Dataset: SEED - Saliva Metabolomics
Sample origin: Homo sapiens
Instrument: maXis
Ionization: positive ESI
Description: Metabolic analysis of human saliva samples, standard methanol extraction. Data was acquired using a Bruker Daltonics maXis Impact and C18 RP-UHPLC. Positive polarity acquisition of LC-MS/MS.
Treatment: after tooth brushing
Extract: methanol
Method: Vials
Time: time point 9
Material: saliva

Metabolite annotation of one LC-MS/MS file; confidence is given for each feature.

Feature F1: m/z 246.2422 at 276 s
Masse 70.065, Int. 4
Masse 88.075, Int. 9
Masse 102.091, Int. 4
Masse 104.071, Int. 1
Masse 106.086, Int. 13
Masse 110.073, Int. 3
Masse 131.002, Int. 2
Masse 170.053, Int. 5
Masse 184.208, Int. 1 <C12H26N+>
Masse 202.216, Int. 3 <C12H28NO+>
Masse 228.232, Int. 19 <C14H30NO+>
Masse 229.235, Int. 3
Masse 246.242, Int. 100 <C14H32NO2+ (precursor)>
ID: The ion is C14H32NO2+. Estimated probability 1.00.

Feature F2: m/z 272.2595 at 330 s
Masse 58.066, Int. 1
Masse 71.085, Int. 1
Masse 102.055, Int. 1 <C4H8NO2+>
Masse 104.071, Int. 28 <C4H10NO2+>
Masse 105.074, Int. 2
Masse 210.122, Int. 1
Masse 254.249, Int. 1 <C16H32NO+>
Masse 272.259, Int. 100 <C16H34NO2+ (precursor)>
ID: The ion is C16H34NO2+. Estimated probability 1.00.
Chance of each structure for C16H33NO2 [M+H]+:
  2-(Dodecyldimethylammonio)acetate, CCCCCCCCCCCC[N+](C)(C)CC(=O)[O-], p=0.30
  not listed, p=0.70

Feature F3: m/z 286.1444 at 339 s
Masse 115.055, Int. 20 <C9H7+>
Masse 131.000, Int. 8
Masse 135.045, Int. 32 <C8H7O2+>
Masse 143.049, Int. 22 <C10H7O+>
Masse 151.101, Int. 11
Masse 171.045, Int. 21 <C11H7O2+>
Masse 173.063, Int. 8
Masse 188.961, Int. 5
Masse 201.055, Int. 100 <C12H9O3+ from *C(=O)C=CC=Cc1ccc2c(c1)OCO2>
Masse 202.059, Int. 10
Masse 286.145, Int. 4 <C17H20NO3+ (precursor)>
ID: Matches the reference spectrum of Piperine. Formula C17H19NO3, ion [M+H]+, structure O=C(C=CC=Cc1ccc2c(c1)OCO2)N1CCCCC1. Class: Alkaloids and derivatives.

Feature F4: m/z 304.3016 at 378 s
Masse 91.055, Int. 100 <C7H7+>
Masse 92.056, Int. 5
Masse 104.105, Int. 4
Masse 136.932, Int. 9
Masse 154.943, Int. 8
Masse 192.956, Int. 3
Masse 212.238, Int. 93 <C14H30N+>
Masse 213.240, Int. 11
Masse 304.301, Int. 80 <C21H38N+ (precursor)>
ID: [M]+ of C21H38N: Benzododecinium, CCCCCCCCCCCC[N+](C)(C)Cc1ccccc1, or an isomer much like it. Class: Benzene and substituted derivatives. Estimated probability 0.95.
Chance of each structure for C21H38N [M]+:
  Benzododecinium, CCCCCCCCCCCC[N+](C)(C)Cc1ccccc1, p=0.95
  not listed, p=0.05

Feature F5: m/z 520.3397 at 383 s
Masse 86.097, Int. 4 <C5H12N+>
Masse 104.107, Int. 24 <C5H14NO+>
Masse 125.000, Int. 6 <C2H6O4P+>
Masse 184.074, Int. 100 <C5H15NO4P+>
Masse 185.077, Int. 6
Masse 258.111, Int. 2
Masse 337.274, Int. 3
Masse 502.329, Int. 5 <C26H49NO6P+>
Masse 520.339, Int. 19 <C26H51NO7P+ (precursor)>
ID: LPC 18:2, C26H50NO7P, [M+H]+; lysophosphatidylcholine by its class-specific fragments.

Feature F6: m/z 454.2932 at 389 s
Masse 155.012, Int. 3
Masse 282.280, Int. 15 <C18H36NO+>
Masse 283.284, Int. 4
Masse 313.274, Int. 100 <C19H37O3+>
Masse 314.278, Int. 24
Masse 315.281, Int. 3
ID: Level 3: LPE 16:0 | C21H44NO7P | [M+H]+.

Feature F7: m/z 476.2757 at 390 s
Masse 120.966, Int. 5
Masse 176.993, Int. 4 <C3H7NaO5P+>
Masse 195.003, Int. 12 <C3H9NaO6P+>
Masse 308.298, Int. 4
Masse 313.275, Int. 38 <C19H37O3+>
Masse 314.279, Int. 11
Masse 315.278, Int. 3
Masse 353.269, Int. 6 <C19H38NaO4+>
Masse 415.222, Int. 13 <C19H37NaO6P+>
Masse 416.225, Int. 4
Masse 433.233, Int. 100 <C19H39NaO7P+>
Masse 434.237, Int. 23
Masse 435.239, Int. 3
Masse 476.274, Int. 5 <C21H44NNaO7P+ (precursor)>
ID: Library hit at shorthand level: LPE 16:0 | C21H44NO7P | [M+Na]+. Class: lysophosphatidylethanolamine.

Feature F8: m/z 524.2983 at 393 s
Masse 88.040, Int. 6 <C3H6NO2+>
Masse 98.985, Int. 7 <H4O4P+>
Masse 106.051, Int. 5 <C3H8NO3+>
Masse 135.118, Int. 4
Masse 140.067, Int. 4
Masse 155.012, Int. 16 <C3H8O5P+>
Masse 167.980, Int. 4
Masse 173.022, Int. 11 <C3H10O6P+>
Masse 265.255, Int. 9 <C18H33O+>
Masse 339.290, Int. 100 <C21H39O3+>
Masse 340.293, Int. 29
Masse 341.295, Int. 4
Masse 352.286, Int. 16 <C21H38NO3+>
Masse 353.289, Int. 4
ID: Tentative: LPS 18:1 (C24H46NO9P, [M+H]+). (lysophosphatidylserine)

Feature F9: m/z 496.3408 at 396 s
Masse 86.097, Int. 5 <C5H12N+>
Masse 104.108, Int. 23 <C5H14NO+>
Masse 125.000, Int. 7 <C2H6O4P+>
Masse 184.074, Int. 100 <C5H15NO4P+>
Masse 185.077, Int. 7
Masse 258.111, Int. 3
Masse 313.276, Int. 5 <C19H37O3+>
Masse 478.330, Int. 4 <C24H49NO6P+>
Masse 496.341, Int. 14 <C24H51NO7P+ (precursor)>
ID: Lipid: LPC 16:0 (C24H50NO7P, [M+H]+).

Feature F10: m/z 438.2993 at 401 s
Masse 98.985, Int. 3 <H4O4P+>
Masse 155.012, Int. 5
Masse 266.285, Int. 100 <C18H36N+>
Masse 267.290, Int. 26
Masse 284.296, Int. 24 <C18H38NO+>
Masse 285.298, Int. 6
Masse 364.262, Int. 5 <C18H39NO4P+>
Masse 420.286, Int. 5 <C21H43NO5P+>
Masse 438.300, Int. 7 <C21H45NO6P+ (precursor)>
ID: C21H44NO6P, seen as [M+H]+: LPE O-16:1. Compound class: ether lysophosphatidylethanolamine.

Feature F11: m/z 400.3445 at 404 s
Masse 85.029, Int. 100 <C4H5O2+>
Masse 86.032, Int. 9
Masse 142.935, Int. 6
Masse 144.102, Int. 20 <C7H14NO2+>
Masse 221.229, Int. 3
Masse 239.237, Int. 9 <C16H31O+>
Masse 283.265, Int. 10 <C18H35O2+>
Masse 284.264, Int. 3
Masse 339.158, Int. 4
Masse 340.160, Int. 5
Masse 341.269, Int. 27 <C20H37O4+>
Masse 342.276, Int. 7
Masse 400.343, Int. 97 <C23H46NO4+ (precursor)>
ID: acylcarnitine; CAR 16:0; C23H45NO4; [M+H]+.

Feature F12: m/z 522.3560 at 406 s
Masse 86.097, Int. 5 <C5H12N+>
Masse 104.107, Int. 24 <C5H14NO+>
Masse 125.000, Int. 7 <C2H6O4P+>
Masse 184.074, Int. 100 <C5H15NO4P+>
Masse 185.078, Int. 6
Masse 258.112, Int. 2
Masse 339.292, Int. 4
Masse 504.345, Int. 5 <C26H51NO6P+>
Masse 522.356, Int. 15 <C26H53NO7P+ (precursor)>
ID: Lipid: LPC 18:1 (C26H52NO7P, [M+H]+). The chain is known only by its carbons and double bonds.

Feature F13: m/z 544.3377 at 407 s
Masse 86.097, Int. 4 <C5H12N+>
Masse 95.086, Int. 2
Masse 104.107, Int. 33 <C5H14NO+>
Masse 146.983, Int. 19 <C2H5NaO4P+>
Masse 216.860, Int. 2
Masse 234.874, Int. 3
Masse 339.163, Int. 7
Masse 339.294, Int. 20
Masse 441.238, Int. 3
Masse 485.265, Int. 100 <C23H43NaO7P+>
Masse 486.268, Int. 25
Masse 487.275, Int. 4
Masse 544.341, Int. 19 <C26H52NNaO7P+ (precursor)>
ID: Ion C26H52NNaO7P+, likely [M+Na]+ of C26H52NO7P; structure open. Class: Glycerophospholipids. Estimated probability 0.98.

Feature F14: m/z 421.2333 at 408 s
Masse 131.002, Int. 6
Masse 142.939, Int. 4
Masse 146.983, Int. 63 <C2H5NaO4P+>
Masse 154.934, Int. 3
Masse 203.044, Int. 14 <C6H13NaO4P+>
Masse 221.056, Int. 34 <C6H15NaO5P+>
Masse 285.110, Int. 8 <C10H22O7P+>
Masse 321.145, Int. 87 <C12H27NaO6P+>
Masse 322.145, Int. 9
Masse 323.151, Int. 5
Masse 339.156, Int. 4
Masse 419.183, Int. 87
Masse 421.232, Int. 100 <C18H39NaO7P+ (precursor)>
ID: Ion C18H39NaO7P+, likely [M+Na]+ of C18H39O7P; structure open. Class: Organic phosphoric acids and derivatives. Estimated probability 0.95.
Chance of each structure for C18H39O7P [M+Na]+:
  Tri(butoxyethyl)phosphate, CCCCOCCOP(=O)(OCCOCCCC)OCCOCCCC, p=0.16
  not listed, p=0.84

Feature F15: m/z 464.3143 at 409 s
Masse 84.082, Int. 4
Masse 98.984, Int. 3
Masse 123.119, Int. 2
Masse 155.012, Int. 5 <C3H8O5P+>
Masse 228.969, Int. 4
Masse 292.301, Int. 100 <C20H38N+>
Masse 293.305, Int. 22
Masse 294.306, Int. 4
Masse 310.312, Int. 27 <C20H40NO+>
Masse 311.314, Int. 10
Masse 339.167, Int. 2
Masse 390.277, Int. 10 <C20H41NO4P+>
Masse 446.305, Int. 8 <C23H45NO5P+>
Masse 464.315, Int. 10 <C23H47NO6P+ (precursor)>
ID: LPE O-18:2, C23H46NO6P, [M+H]+ (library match). (ether lysophosphatidylethanolamine)

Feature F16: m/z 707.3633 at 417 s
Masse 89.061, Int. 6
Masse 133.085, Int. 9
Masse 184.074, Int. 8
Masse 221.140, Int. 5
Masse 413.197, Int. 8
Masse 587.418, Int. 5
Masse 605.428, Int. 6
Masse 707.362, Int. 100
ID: Unassigned.

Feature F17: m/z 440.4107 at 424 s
Masse 85.064, Int. 4
Masse 102.092, Int. 17 <C5H12NO+>
Masse 283.265, Int. 74 <C18H35O2+>
Masse 284.272, Int. 14
Masse 300.291, Int. 16 <C18H38NO2+>
Masse 340.322, Int. 100 <C21H42NO2+>
Masse 341.323, Int. 35
Masse 342.331, Int. 5
Masse 440.410, Int. 54 <C27H54NO3+ (precursor)>
ID: Ion C27H54NO3+, likely [M+H]+ of C27H53NO3; structure open. Estimated probability 0.94.
Chance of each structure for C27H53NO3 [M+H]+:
  CCCCCCCCCCCCCCCC(=O)OCCN1C(C)(C)CC(O)CC1(C)C (in silico), p=0.20
  not listed, p=0.80

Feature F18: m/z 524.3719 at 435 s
Masse 86.097, Int. 5 <C5H12N+>
Masse 104.107, Int. 25 <C5H14NO+>
Masse 125.001, Int. 6 <C2H6O4P+>
Masse 184.074, Int. 100 <C5H15NO4P+>
Masse 185.077, Int. 6
Masse 258.111, Int. 3
Masse 341.306, Int. 4 <C21H41O3+>
Masse 506.361, Int. 5 <C26H53NO6P+>
Masse 524.371, Int. 17 <C26H55NO7P+ (precursor)>
ID: Fragments are those of a lysophosphatidylcholine. Mass fits LPC 18:0, C26H54NO7P, as [M+H]+. Branching and the place of the chain on the backbone are not determined.

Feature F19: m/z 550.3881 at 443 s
Masse 86.096, Int. 3
Masse 104.107, Int. 22 <C5H14NO+>
Masse 125.000, Int. 5 <C2H6O4P+>
Masse 184.074, Int. 100 <C5H15NO4P+>
Masse 185.075, Int. 5
Masse 258.112, Int. 3
Masse 367.324, Int. 4
Masse 437.204, Int. 4
Masse 532.375, Int. 3
Masse 533.376, Int. 5
Masse 550.387, Int. 20 <C28H57NO7P+ (precursor)>
ID: Fragments are those of a lysophosphatidylcholine. Mass fits LPC 20:1, C28H56NO7P, as [M+H]+.

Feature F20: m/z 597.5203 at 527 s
Masse 70.065, Int. 10 <C4H8N+>
Masse 115.087, Int. 100 <C5H11N2O+>
Masse 116.071, Int. 20 <C5H10NO2+>
Masse 116.089, Int. 9
Masse 133.098, Int. 11 <C5H13N2O2+>
Masse 209.190, Int. 14 <C14H25O+>
Masse 305.259, Int. 19 <C19H33N2O+>
Masse 323.270, Int. 53 <C19H35N2O2+>
Masse 324.257, Int. 28
Masse 341.281, Int. 43 <C19H37N2O3+>
Masse 342.281, Int. 13
Masse 359.292, Int. 16 <C19H39N2O4+>
Masse 371.327, Int. 10 <C21H43N2O3+>
Masse 597.519, Int. 42 <C35H69N2O5+ (precursor)>
ID: Ion C35H69N2O5+, likely [M+H]+ of C35H68N2O5; structure open. Class: Carboxylic acids and derivatives. Estimated probability 0.99.
Chance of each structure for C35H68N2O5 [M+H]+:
  CCCCCCCCCCCCCCCC(=O)OC(CCCCCCCCCCC)CC(=O)NC(CCCN)C(=O)O (in silico), p=0.19
  CCCCCCCCCCCCCCCC(=O)OC(CCCCCC)CCCCCCC(=O)NC(CCCN)C(=O)O, p=0.04
  CCCCCCCCCCCCCCCC(=O)NCCCC(NC(=O)CC(O)CCCCCCCCCCC)C(=O)O (in silico), p=0.03
  not listed, p=0.74

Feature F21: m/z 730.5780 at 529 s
Masse 121.102, Int. 3
Masse 124.997, Int. 2
Masse 135.117, Int. 4
Masse 184.074, Int. 100 <C5H15NO4P+>
Masse 185.079, Int. 4
Masse 265.254, Int. 4
Masse 294.319, Int. 5 <C20H40N+>
Masse 307.298, Int. 4 <C21H39O+>
Masse 308.297, Int. 4 <C20H38NO+>
Masse 339.290, Int. 72 <C21H39O3+>
Masse 340.293, Int. 21
Masse 392.293, Int. 11
Masse 393.292, Int. 5
Masse 589.553, Int. 5
ID: The ion is C41H81NO7P+. Class: Glycerophospholipids. Estimated probability 0.99.

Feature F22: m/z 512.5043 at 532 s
Masse 184.889, Int. 16
Masse 237.114, Int. 5
Masse 242.850, Int. 10
Masse 256.266, Int. 100 <C16H34NO+>
Masse 257.268, Int. 18
Masse 274.276, Int. 7 <C16H36NO2+>
Masse 283.265, Int. 100 <C18H35O2+>
Masse 284.268, Int. 27
Masse 285.268, Int. 4
Masse 311.301, Int. 5
Masse 512.504, Int. 91 <C32H66NO3+ (precursor)>
ID: The ion is C32H66NO3+. Class: Fatty Acyls. Estimated probability 0.94.

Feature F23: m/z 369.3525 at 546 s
Masse 95.086, Int. 46 <C7H11+>
Masse 105.070, Int. 24 <C8H9+>
Masse 107.085, Int. 17 <C8H11+>
Masse 109.101, Int. 27 <C8H13+>
Masse 119.087, Int. 33 <C9H11+>
Masse 121.102, Int. 25 <C9H13+>
Masse 133.102, Int. 35 <C10H13+>
Masse 135.117, Int. 24 <C10H15+>
Masse 147.118, Int. 100 <C11H15+>
Masse 149.133, Int. 24 <C11H17+>
Masse 161.134, Int. 62 <C12H17+>
Masse 175.149, Int. 35 <C13H19+>
Masse 215.181, Int. 22 <C16H23+>
Masse 369.351, Int. 45 <C27H45+ (precursor)>
ID: The ion is C27H45+. Class: Steroids and steroid derivatives. Estimated probability 1.00.

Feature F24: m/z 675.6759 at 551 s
Masse 97.101, Int. 6 <C7H13+>
Masse 111.117, Int. 5 <C8H15+>
Masse 114.092, Int. 4 <C6H12NO+>
Masse 128.107, Int. 4
Masse 135.117, Int. 6 <C10H15+>
Masse 142.123, Int. 3
Masse 149.133, Int. 5 <C11H17+>
Masse 163.149, Int. 3
Masse 303.305, Int. 16 <C22H39+>
Masse 304.309, Int. 4
Masse 321.316, Int. 27 <C22H41O+>
Masse 322.320, Int. 7
Masse 338.342, Int. 100 <C22H44NO+>
Masse 339.346, Int. 27
ID: The ion is C44H87N2O2+. Class: Fatty Acyls. Estimated probability 0.99.

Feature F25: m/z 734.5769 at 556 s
Masse 184.074, Int. 14
Masse 264.270, Int. 23 <C18H34N+>
Masse 265.255, Int. 10 <C18H33O+>
Masse 272.260, Int. 8 <C16H34NO2+>
Masse 282.281, Int. 66 <C18H36NO+>
Masse 283.283, Int. 15
Masse 300.291, Int. 28 <C18H38NO2+>
Masse 536.504, Int. 18 <C34H66NO3+>
Masse 537.510, Int. 9
Masse 554.514, Int. 100 <C34H68NO4+>
Masse 555.518, Int. 43
Masse 556.520, Int. 8
Masse 572.524, Int. 38 <C34H70NO5+>
Masse 573.526, Int. 18
ID: Ion C40H80NO10+, likely [M+H]+ of C40H79NO10; structure open. Class: Sphingolipids. Estimated probability 0.97.

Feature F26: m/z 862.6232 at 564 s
Masse 252.270, Int. 8 <C17H34N+>
Masse 264.270, Int. 100 <C18H34N+>
Masse 265.273, Int. 20
Masse 282.280, Int. 14 <C18H36NO+>
Masse 283.283, Int. 3
Masse 490.498, Int. 4 <C33H64NO+>
Masse 502.498, Int. 13 <C34H64NO+>
Masse 503.503, Int. 5
Masse 504.512, Int. 3 <C34H66NO+>
Masse 520.509, Int. 62 <C34H66NO2+>
Masse 521.512, Int. 24
Masse 522.516, Int. 5
Masse 844.612, Int. 12 <C46H86NO12+>
Masse 845.618, Int. 8
ID: Lipid Hex2Cer 18:1;O2/16:0 (C46H87NO13, [M+H]+), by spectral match. Double-bond positions are not determined. (dihexosylceramide)

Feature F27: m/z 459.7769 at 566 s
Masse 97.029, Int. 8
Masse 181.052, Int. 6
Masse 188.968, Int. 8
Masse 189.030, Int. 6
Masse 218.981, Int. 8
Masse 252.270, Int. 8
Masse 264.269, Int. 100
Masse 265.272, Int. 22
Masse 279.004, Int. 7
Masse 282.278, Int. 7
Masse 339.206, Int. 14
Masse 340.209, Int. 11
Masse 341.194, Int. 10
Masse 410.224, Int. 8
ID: Not annotated.

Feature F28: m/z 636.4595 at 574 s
Masse 85.101, Int. 4 <C6H13+>
Masse 109.100, Int. 6 <C8H13+>
Masse 115.087, Int. 20
Masse 116.071, Int. 6 <C5H10NO2+>
Masse 123.117, Int. 6 <C9H15+>
Masse 240.234, Int. 6 <C15H30NO+>
Masse 365.317, Int. 7 <C20H46O3P+>
Masse 366.306, Int. 6
Masse 383.323, Int. 6
Masse 495.441, Int. 100 <C31H59O4+>
Masse 496.445, Int. 40
Masse 497.449, Int. 9
Masse 633.460, Int. 7
Masse 634.148, Int. 5
ID: Fragments are those of a phosphatidylethanolamine. Mass fits PE 28:0, C33H66NO8P, as [M+H]+.

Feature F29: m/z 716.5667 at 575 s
Masse 252.270, Int. 20 <C17H34N+>
Masse 253.273, Int. 4
Masse 264.270, Int. 100 <C18H34N+>
Masse 265.273, Int. 21
Masse 272.259, Int. 5 <C16H34NO2+>
Masse 282.280, Int. 12 <C18H36NO+>
Masse 506.494, Int. 9 <C33H64NO2+>
Masse 507.497, Int. 3
Masse 518.494, Int. 25
Masse 519.498, Int. 10
Masse 520.506, Int. 6 <C34H66NO2+>
Masse 536.504, Int. 15 <C34H66NO3+>
Masse 537.508, Int. 6
Masse 698.556, Int. 6 <C40H76NO8+>
ID: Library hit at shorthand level: HexCer 34:1;O3 | C40H77NO9 | [M+H]+. Belongs to hexosylceramide.

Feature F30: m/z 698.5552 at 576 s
Masse 252.270, Int. 16 <C17H34N+>
Masse 264.270, Int. 100 <C18H34N+>
Masse 265.272, Int. 20
Masse 266.280, Int. 4
Masse 272.259, Int. 3
Masse 282.280, Int. 8 <C18H36NO+>
Masse 506.495, Int. 7 <C33H64NO2+>
Masse 518.493, Int. 19 <C34H64NO2+>
Masse 519.495, Int. 10 <C38H63+>
Masse 520.507, Int. 7 <C34H66NO2+>
Masse 521.510, Int. 4
Masse 536.502, Int. 4 <C34H66NO3+>
Masse 695.481, Int. 3
Masse 698.561, Int. 5 <C40H76NO8+ (precursor)>
ID: HexCer 18:1;O2/16:1, C40H75NO8, [M+H]+; hexosylceramide by its class-specific fragments.

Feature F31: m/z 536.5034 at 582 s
Masse 184.888, Int. 11
Masse 242.848, Int. 7
Masse 252.268, Int. 15 <C17H34N+>
Masse 256.265, Int. 10 <C16H34NO+>
Masse 262.253, Int. 16 <C18H32N+>
Masse 263.242, Int. 13
Masse 264.245, Int. 8
Masse 264.268, Int. 14 <C18H34N+>
Masse 280.264, Int. 100 <C18H34NO+>
Masse 281.268, Int. 20
Masse 282.277, Int. 29
Masse 298.272, Int. 31
Masse 299.305, Int. 8
Masse 518.494, Int. 11 <C34H64NO2+>
ID: Ion C34H66NO3+, likely [M+H]+ of C34H65NO3; structure open. Estimated probability 0.93.

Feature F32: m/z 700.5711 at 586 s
Masse 252.270, Int. 10 <C17H34N+>
Masse 264.270, Int. 100 <C18H34N+>
Masse 265.273, Int. 21
Masse 266.278, Int. 2
Masse 282.280, Int. 13 <C18H36NO+>
Masse 283.284, Int. 3
Masse 490.499, Int. 2
Masse 502.500, Int. 6 <C34H64NO+>
Masse 503.502, Int. 3
Masse 504.514, Int. 2
Masse 520.509, Int. 16 <C34H66NO2+>
Masse 521.513, Int. 7
Masse 682.561, Int. 8 <C40H76NO7+>
Masse 683.565, Int. 4
ID: hexosylceramide; HexCer 18:1;O2/16:0; C40H77NO8; [M+H]+.

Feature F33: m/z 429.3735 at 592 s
Masse 149.096, Int. 11 <C10H13O+>
Masse 159.117, Int. 4
Masse 163.112, Int. 20 <C11H15O+>
Masse 165.092, Int. 100 <C10H13O2+>
Masse 166.095, Int. 12
Masse 173.097, Int. 4 <C12H13O+>
Masse 175.114, Int. 8 <C12H15O+>
Masse 177.092, Int. 16 <C11H13O2+>
Masse 191.107, Int. 16 <C12H15O2+>
Masse 192.110, Int. 4
Masse 205.123, Int. 17 <C13H17O2+>
Masse 219.138, Int. 10 <C14H19O2+>
Masse 233.154, Int. 5 <C15H21O2+>
Masse 429.374, Int. 13 <C29H49O2+ (precursor)>
ID: The ion is C29H49O2+. Class: Prenol lipids. Estimated probability 0.99.
Chance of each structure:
  Cc1c(C)c2c(c(C)c1O)C=CC(C)(CCCC(C)CCCC(C)CCCC(C)C)O2 as [M+H]+, p=0.12
  Tocopherylquinone, CC1=C(C)C(=O)C(CCC(C)(O)CCCC(C)CCCC(C)CCCC(C)C)=C(C)C1=O as [M+H-H2O]+, p=0.09
  Cc1c(C)c2c(c(C)c1O)CCC(C)(CCCC(C)CCCC(C)CCCC(C)(C)O)O2 as [M+H-H2O]+, p=0.04
  13-hydroxy-alpha-tocopherol, Cc1c(C)c2c(c(C)c1O)CCC(C)(CCCC(C)CCCC(C)CCCC(C)CO)O2 as [M+H-H2O]+, p=0.03
  not listed, p=0.72
